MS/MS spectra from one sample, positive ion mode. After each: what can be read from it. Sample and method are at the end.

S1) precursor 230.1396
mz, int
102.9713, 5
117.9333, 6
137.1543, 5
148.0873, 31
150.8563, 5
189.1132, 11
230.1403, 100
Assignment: Ion formula C12H16N5+; adduct and structure open. Another ion of the same compound would help confirm this. Elutes at 10.0 min.
Peaks:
148.0873: C8H10N3+
189.1132: C10H13N4+
230.1403: C12H16N5+ (precursor)

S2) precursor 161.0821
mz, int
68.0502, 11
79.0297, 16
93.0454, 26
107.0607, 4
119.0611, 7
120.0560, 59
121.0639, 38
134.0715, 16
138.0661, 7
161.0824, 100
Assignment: Ion formula C8H9N4+; adduct and structure open. Elutes at 9.4 min.
Peaks:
68.0502: C4H6N+
79.0297: C4H3N2+
93.0454: C5H5N2+
107.0607: C6H7N2+
119.0611: C7H7N2+
120.0560: C6H6N3+
121.0639: C6H7N3+•
134.0715: C7H8N3+
161.0824: C8H9N4+ (precursor)

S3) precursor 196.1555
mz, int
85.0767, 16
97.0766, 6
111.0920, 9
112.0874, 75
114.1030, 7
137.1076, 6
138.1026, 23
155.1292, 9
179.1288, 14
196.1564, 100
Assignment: Ion formula probably C9H18N5+. Elutes at 10.2 min.
Peaks:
85.0767: C4H9N2+
97.0766: C5H9N2+
111.0920: C6H11N2+
112.0874: C5H10N3+
114.1030: C5H12N3+
137.1076: C8H13N2+
138.1026: C7H12N3+
155.1292: C7H15N4+
179.1288: C9H15N4+
196.1564: C9H18N5+ (precursor)

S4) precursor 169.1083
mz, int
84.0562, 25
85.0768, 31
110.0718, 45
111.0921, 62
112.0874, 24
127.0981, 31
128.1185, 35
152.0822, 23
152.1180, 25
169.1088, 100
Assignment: Ion formula C7H13N4O+; adduct and structure open. Elutes at 10.2 min.
Peaks:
84.0562: C3H6N3+
85.0768: C4H9N2+
110.0718: C5H8N3+
111.0921: C6H11N2+
112.0874: C5H10N3+
127.0981: C5H11N4+
152.0822: C7H10N3O+
169.1088: C7H13N4O+ (precursor)

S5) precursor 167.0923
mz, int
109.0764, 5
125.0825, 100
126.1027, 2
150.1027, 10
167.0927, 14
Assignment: Likely formula C7H10N4O ([M+H]+, ion C7H11N4O+). Likely class: Organonitrogen compounds. Elutes at 10.0 min.
Peaks:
109.0764: C6H9N2+
125.0825: C5H9N4+
167.0927: C7H11N4O+ (precursor)
Chance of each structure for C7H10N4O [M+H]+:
0.06 CC(=O)Nc1nc(C)nc(C)n1 (in silico)
0.05 CC(=O)Nc1nnc(C)c(C)n1 (in silico)
0.04 N-[6-(methylamino)pyrimidin-4-yl]acetamide, CNc1cc(NC(C)=O)ncn1
0.85 none of these

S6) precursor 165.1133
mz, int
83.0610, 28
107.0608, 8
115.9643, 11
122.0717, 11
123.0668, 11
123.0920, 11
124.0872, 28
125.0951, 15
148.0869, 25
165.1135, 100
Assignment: Ion formula probably C8H13N4+. Elutes at 10.2 min.
Peaks:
83.0610: C4H7N2+
107.0608: C6H7N2+
122.0717: C6H8N3+
123.0668: C5H7N4+
123.0920: C7H11N2+
124.0872: C6H10N3+
148.0869: C8H10N3+
165.1135: C8H13N4+ (precursor)

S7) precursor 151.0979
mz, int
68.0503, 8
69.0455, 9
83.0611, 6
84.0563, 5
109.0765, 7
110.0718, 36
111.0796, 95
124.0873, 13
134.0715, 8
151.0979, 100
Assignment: Ion formula C7H11N4+; adduct and structure open. Elutes at 10.0 min.
Peaks:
68.0503: C4H6N+
69.0455: C3H5N2+
83.0611: C4H7N2+
84.0563: C3H6N3+
109.0765: C6H9N2+
110.0718: C5H8N3+
124.0873: C6H10N3+
134.0715: C7H8N3+
151.0979: C7H11N4+ (precursor)

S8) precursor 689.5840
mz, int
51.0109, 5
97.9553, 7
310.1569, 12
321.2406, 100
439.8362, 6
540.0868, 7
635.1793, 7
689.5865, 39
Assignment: Unknown. Elutes at 9.7 min.

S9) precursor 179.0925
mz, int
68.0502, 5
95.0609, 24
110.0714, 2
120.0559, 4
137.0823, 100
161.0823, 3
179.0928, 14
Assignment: Ion formula C8H11N4O+; adduct and structure open. Elutes at 10.8 min.
Peaks:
68.0502: C4H6N+
95.0609: C5H7N2+
120.0559: C6H6N3+
137.0823: C6H9N4+
179.0928: C8H11N4O+ (precursor)

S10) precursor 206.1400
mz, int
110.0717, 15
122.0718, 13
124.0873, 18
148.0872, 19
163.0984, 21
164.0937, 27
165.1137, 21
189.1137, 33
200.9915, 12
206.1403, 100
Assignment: Ion formula C10H16N5+; adduct and structure open. Elutes at 10.0 min.
Peaks:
110.0717: C5H8N3+
122.0718: C6H8N3+
124.0873: C6H10N3+
148.0872: C8H10N3+
163.0984: C8H11N4+
164.0937: C7H10N5+
165.1137: C8H13N4+
189.1137: C10H13N4+
206.1403: C10H16N5+ (precursor)

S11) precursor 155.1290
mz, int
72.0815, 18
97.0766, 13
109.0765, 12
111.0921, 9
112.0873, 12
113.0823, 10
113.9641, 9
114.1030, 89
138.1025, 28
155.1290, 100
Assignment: Ion formula C7H15N4+; adduct and structure open. Elutes at 10.2 min.
Peaks:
72.0815: C4H10N+
97.0766: C5H9N2+
109.0765: C6H9N2+
111.0921: C6H11N2+
112.0873: C5H10N3+
113.0823: C4H9N4+
114.1030: C5H12N3+
138.1025: C7H12N3+
155.1290: C7H15N4+ (precursor)

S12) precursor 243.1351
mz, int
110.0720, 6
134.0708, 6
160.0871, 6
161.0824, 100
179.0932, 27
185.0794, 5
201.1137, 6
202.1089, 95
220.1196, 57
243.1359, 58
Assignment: Ion formula C12H15N6+; adduct and structure open. Another ion of the same compound would help confirm this. Elutes at 10.3 min.
Peaks:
110.0720: C5H8N3+
134.0708: C7H8N3+
160.0871: C9H10N3+
161.0824: C8H9N4+
201.1137: C11H13N4+
202.1089: C10H12N5+
243.1359: C12H15N6+ (precursor)

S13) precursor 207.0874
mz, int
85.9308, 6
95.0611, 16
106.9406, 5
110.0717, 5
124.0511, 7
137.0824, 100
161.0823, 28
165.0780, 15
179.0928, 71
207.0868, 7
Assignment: Ion formula C9H11N4O2+; adduct and structure open. Elutes at 10.9 min.
Peaks:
95.0611: C5H7N2+
110.0717: C5H8N3+
124.0511: C5H6N3O+
137.0824: C6H9N4+
161.0823: C8H9N4+
165.0780: C7H9N4O+
179.0928: C8H11N4O+
207.0868: C9H11N4O2+ (precursor)

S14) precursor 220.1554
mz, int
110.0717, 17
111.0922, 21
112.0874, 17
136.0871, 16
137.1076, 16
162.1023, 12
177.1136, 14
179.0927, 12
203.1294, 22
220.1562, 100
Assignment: Ion formula C11H18N5+; adduct and structure open. Another ion of the same compound would help confirm this. Elutes at 10.2 min.
Peaks:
110.0717: C5H8N3+
111.0922: C6H11N2+
112.0874: C5H10N3+
136.0871: C7H10N3+
137.1076: C8H13N2+
162.1023: C9H12N3+
203.1294: C11H15N4+
220.1562: C11H18N5+ (precursor)

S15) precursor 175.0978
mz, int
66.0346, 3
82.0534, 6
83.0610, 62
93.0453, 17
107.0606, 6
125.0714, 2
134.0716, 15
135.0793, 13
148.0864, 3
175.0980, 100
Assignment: Ion formula C9H11N4+; adduct and structure open. Elutes at 10.4 min.
Peaks:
66.0346: C4H4N+
83.0610: C4H7N2+
93.0453: C5H5N2+
107.0606: C6H7N2+
134.0716: C7H8N3+
135.0793: C7H9N3+•
148.0864: C8H10N3+
175.0980: C9H11N4+ (precursor)
Chance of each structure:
0.11 Cc1nccn1C(CC#N)CC#N as [M+H]+ (in silico)
0.03 2-[(2-methyl-1H-imidazol-3-ium-3-yl)methyl]butanedinitrile, Cc1[nH]cc[n+]1CC(C#N)CC#N as [M+H]+
0.86 none of these

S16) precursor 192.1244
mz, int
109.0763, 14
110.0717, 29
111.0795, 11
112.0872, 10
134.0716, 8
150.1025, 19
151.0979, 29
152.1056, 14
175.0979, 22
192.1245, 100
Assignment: Ion formula C9H14N5+; adduct and structure open. Elutes at 10.0 min.
Peaks:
109.0763: C6H9N2+
110.0717: C5H8N3+
112.0872: C5H10N3+
134.0716: C7H8N3+
150.1025: C8H12N3+
151.0979: C7H11N4+
152.1056: C7H12N4+•
175.0979: C9H11N4+
192.1245: C9H14N5+ (precursor)

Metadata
MS platform: Q Exactive
Method: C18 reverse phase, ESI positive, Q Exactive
Run type: blank
Data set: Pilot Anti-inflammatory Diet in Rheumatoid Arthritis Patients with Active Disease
